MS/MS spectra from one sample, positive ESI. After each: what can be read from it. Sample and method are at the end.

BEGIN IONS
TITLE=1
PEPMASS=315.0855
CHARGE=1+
137.0230 21 C7H5O3+
163.0385 41 C9H7O3+
164.0417 6
255.0644 16 C15H11O4+
256.0680 5
273.0748 100 C15H13O5+
274.0783 31
275.0803 3
300.0617 6
315.0851 57 C17H15O6+ precursor
END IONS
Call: C17H15O6+; most likely C17H14O6 as [M+H]+. No structure assigned. RT = 581 s

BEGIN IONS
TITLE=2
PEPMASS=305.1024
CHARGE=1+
69.0698 26 C5H9+
107.0489 30 C7H7O+
119.0490 29 C8H7O+
123.0440 43 C7H7O2+
135.0439 43 C8H7O2+
137.0595 100 C8H9O2+
147.0439 33 C9H7O2+
151.0390 25 C8H7O3+
163.0388 62 C9H7O3+
243.1013 27 C15H15O3+
END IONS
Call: Ion formula C16H17O6+; adduct and structure open. RT = 559 s

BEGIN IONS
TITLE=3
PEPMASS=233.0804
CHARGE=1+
111.0439 8 C6H7O2+
137.0595 3
155.0702 12
172.0459 3
173.0805 23
181.0510 3
193.0493 100 C10H9O4+
203.0704 3
217.1069 41
233.0805 3 C13H13O4+ precursor
END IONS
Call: Ion formula C13H13O4+; adduct and structure open. RT = 558 s

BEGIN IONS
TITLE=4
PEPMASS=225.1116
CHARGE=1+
151.0752 19 C9H11O2+
154.0621 13 C8H10O3+•
165.0908 14 C10H13O2+
166.0622 28 C9H10O3+•
176.0828 21 C11H12O2+•
181.0855 100 C10H13O3+
182.0916 12
194.0934 13 C11H14O3+•
195.1012 28 C11H15O3+
225.1117 29 C12H17O4+ precursor
END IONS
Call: Ion formula C12H17O4+; adduct and structure open. This ion alone may not settle the call. RT = 562 s

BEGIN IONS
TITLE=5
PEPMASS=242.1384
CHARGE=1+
133.0647 6 C9H9O+
151.0751 8 C9H11O2+
175.0749 7 C11H11O2+
176.0827 100 C11H12O2+•
177.0884 12
181.0855 20 C10H13O3+
192.0776 9
195.1009 6 C11H15O3+
207.1011 63 C12H15O3+
225.1116 21 C12H17O4+
END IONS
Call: C12H20NO4+; most likely C12H16O4 as [M+NH4]+. No structure assigned. RT = 563 s.
Possible structures for C12H16O4 [M+NH4]+ (probability): 3,4,5-Trimethoxycinnamyl alcohol, COc1cc(C=CCO)cc(OC)c1OC, p=0.13 | 2-[(3,4,5-trimethoxyphenyl)methyl]oxirane, COc1cc(CC2CO2)cc(OC)c1OC (in silico), p=0.04 | none of these, p=0.83

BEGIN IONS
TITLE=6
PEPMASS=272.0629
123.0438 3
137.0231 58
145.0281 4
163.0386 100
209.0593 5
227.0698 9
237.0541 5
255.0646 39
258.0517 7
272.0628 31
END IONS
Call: Unknown. RT = 581 s

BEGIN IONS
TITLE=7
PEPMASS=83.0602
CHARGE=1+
55.0545 4
56.0495 16 C3H6N+
74.0964 3
83.0602 100 C4H7N2+ precursor
END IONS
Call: C4H7N2+; most likely C4H6N2 as [M+H]+. No structure assigned. RT = 562 s.
Possible structures for C4H6N2 [M+H]+ (probability): Fomepizole, Cc1cn[nH]c1, p=0.38 | 4-methylimidazole, Cc1cnc[nH]1, p=0.07 | none of these, p=0.55

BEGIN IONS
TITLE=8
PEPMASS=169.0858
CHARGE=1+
93.0698 32 C7H9+
107.0853 16 C8H11+
109.0647 20 C7H9O+
125.0598 17 C7H9O2+
128.1067 13
133.1010 27
138.0674 60 C8H10O2+•
151.0387 21
154.0621 29 C8H10O3+•
169.0858 100 C9H13O3+ precursor
END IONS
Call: C9H13O3+; most likely C9H12O3 as [M+H]+. No structure assigned. RT = 583 s

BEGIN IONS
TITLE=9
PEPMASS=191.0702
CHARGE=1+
57.0701 3
59.0493 27 C3H7O+
133.1010 9
148.0517 4 C9H8O2+•
149.0231 7 C8H5O3+
160.0518 3
163.0391 2 C9H7O3+
163.0750 26 C10H11O2+
176.0464 6 C10H8O3+•
191.0698 100 C11H11O3+ precursor
END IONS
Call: Ion formula C11H11O3+; adduct and structure open. RT = 582 s.
Possible structures for C11H12O4 [M+H-H2O]+ (probability): Methyl ferulate, COC(=O)C=Cc1ccc(O)c(OC)c1, p=0.10 | none of these, p=0.90

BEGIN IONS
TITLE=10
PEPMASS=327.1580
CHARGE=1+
75.0260 10
98.9841 22
121.0644 5 C8H9O+
131.0490 11 C9H7O+
133.0646 34 C9H9O+
135.0802 7 C9H11O+
137.0596 100 C8H9O2+
145.0647 6 C10H9O+
151.0753 14 C9H11O2+
163.0751 57 C10H11O2+
END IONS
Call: Ion formula C20H23O4+; adduct and structure open. RT = 563 s.
Possible structures (probability): Secoisolariciresinol, COc1cc(CC(CO)C(CO)Cc2ccc(O)c(OC)c2)ccc1O as [M+H-2H2O]+, p=0.30 | COc1ccc2c(c1)CC(C1COc3ccc(OC)cc3C1)CO2 as [M+H]+, p=0.03 | none of these, p=0.67

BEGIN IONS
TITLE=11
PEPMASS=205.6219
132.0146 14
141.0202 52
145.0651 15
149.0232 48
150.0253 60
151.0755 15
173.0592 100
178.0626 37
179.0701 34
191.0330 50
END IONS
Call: No annotation. RT = 567 s

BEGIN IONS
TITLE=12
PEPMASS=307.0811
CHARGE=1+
107.0489 13 C7H7O+
119.0490 18 C8H7O+
133.0649 8 C9H9O+
137.0595 100 C8H9O2+
139.0389 9 C7H7O3+
147.0440 22 C9H7O2+
167.0335 11 C8H7O4+
243.1013 19
253.0856 8
261.0754 12 C14H13O5+
END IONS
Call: Ion formula C15H15O7+; adduct and structure open. RT = 559 s

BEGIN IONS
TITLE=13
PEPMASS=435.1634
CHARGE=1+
107.0487 19 C7H7O+
167.0701 97 C9H11O3+
181.0493 100 C9H9O4+
187.0754 11 C12H11O2+
193.0495 29 C10H9O4+
201.0547 10 C12H9O3+
207.1019 11 C12H15O3+
221.0806 11 C12H13O4+
233.0806 56 C13H13O4+
249.1120 10 C14H17O4+
END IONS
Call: C22H27O9+; most likely C22H26O9 as [M+H]+. No structure assigned. Likely class: Furanoid lignans. RT = 561 s.
Possible structures for C22H26O9 [M+H]+ (probability): Ciwujiatone, COc1cc(C(=O)C2COC(c3cc(OC)c(O)c(OC)c3)C2CO)cc(OC)c1O, p=0.45 | COc1cc(C2OCC3C2COC3(O)c2cc(OC)c(O)c(OC)c2)cc(OC)c1O (in silico), p=0.03 | none of these, p=0.52

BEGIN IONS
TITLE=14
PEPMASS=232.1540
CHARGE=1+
67.0542 6 C5H7+
93.0697 10 C7H9+
95.0854 100 C7H11+
96.0886 6
109.1010 24 C8H13+
119.0855 6 C9H11+
137.0959 42 C9H13O+
138.0990 3
155.1064 47 C9H15O2+
191.0336 9
END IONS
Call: C11H22NO4+; most likely C11H18O4 as [M+NH4]+. No structure assigned. RT = 586 s

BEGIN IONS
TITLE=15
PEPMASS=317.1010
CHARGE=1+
133.0284 16 C8H5O2+
139.0753 35 C8H11O2+
151.0390 16 C8H7O3+
151.0752 31 C9H11O2+
153.0181 26 C7H5O4+
167.0702 29 C9H11O3+
179.0337 100 C9H7O4+
261.0754 16 C14H13O5+
285.0396 14
317.1012 14 C17H17O6+ precursor
END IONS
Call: C17H17O6+; most likely C17H16O6 as [M+H]+. No structure assigned. Likely class: Isoflavonoids. RT = 577 s

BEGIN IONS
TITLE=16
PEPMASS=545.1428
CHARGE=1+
137.0231 11 C7H5O3+
163.0386 29 C9H7O3+
255.0646 13 C15H11O4+
273.0750 100 C15H13O5+
274.0785 6
END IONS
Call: Ion formula C30H25O10+; adduct and structure open. RT = 581 s

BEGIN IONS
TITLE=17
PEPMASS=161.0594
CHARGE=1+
75.0260 16
92.0525 17
105.0697 43 C8H9+
115.0538 8 C9H7+
118.0315 28
129.0333 7 C9H5O+
131.0487 8 C9H7O+
133.0645 82 C9H9O+
134.0679 6
161.0594 100 C10H9O2+ precursor
END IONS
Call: Ion formula C10H9O2+; adduct and structure open. RT = 562 s

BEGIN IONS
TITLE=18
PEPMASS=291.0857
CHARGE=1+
123.0439 72 C7H7O2+
141.0544 12 C7H9O3+
149.0230 12 C8H5O3+
151.0387 62 C8H7O3+
153.0544 44 C8H9O3+
181.0492 40 C9H9O4+
245.0804 100 C14H13O4+
246.0840 11
273.0752 41 C15H13O5+
291.0857 10 C15H15O6+ precursor
END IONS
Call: C15H15O6+; most likely C15H14O6 as [M+H]+. No structure assigned. RT = 577 s

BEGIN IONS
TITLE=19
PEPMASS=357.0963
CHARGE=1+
137.0231 29 C7H5O3+
137.0595 27 C8H9O2+
161.0958 35 C11H13O+
176.0829 10
177.0906 15 C11H13O2+
203.0700 16 C12H11O3+
207.1004 12
249.1841 29
311.0907 100 C18H15O5+
339.0846 26 C19H15O6+
END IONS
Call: C19H17O7+; most likely C19H16O7 as [M+H]+. No structure assigned. RT = 562 s

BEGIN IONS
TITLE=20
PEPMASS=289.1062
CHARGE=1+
107.0490 100 C7H7O+
119.0490 55 C8H7O+
125.0595 25 C7H9O2+
133.0646 40 C9H9O+
137.0595 43 C8H9O2+
147.0438 42 C9H7O2+
149.0595 13 C9H9O2+
151.0387 64 C8H7O3+
243.1011 76 C15H15O3+
253.0854 15 C16H13O3+
END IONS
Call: C16H17O5+; most likely C16H16O5 as [M+H]+. No structure assigned. RT = 584 s

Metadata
Organisms in the study include: Aspergillaceae sp., Meruliaceae sp.
Instrument: Q Exactive Plus
Study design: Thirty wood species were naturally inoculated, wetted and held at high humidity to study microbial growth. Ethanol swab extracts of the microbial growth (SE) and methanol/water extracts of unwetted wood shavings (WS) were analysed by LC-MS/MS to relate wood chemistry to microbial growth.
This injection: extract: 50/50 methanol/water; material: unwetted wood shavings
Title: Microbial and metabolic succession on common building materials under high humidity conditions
Keywords: metabolomics, built environment, wood
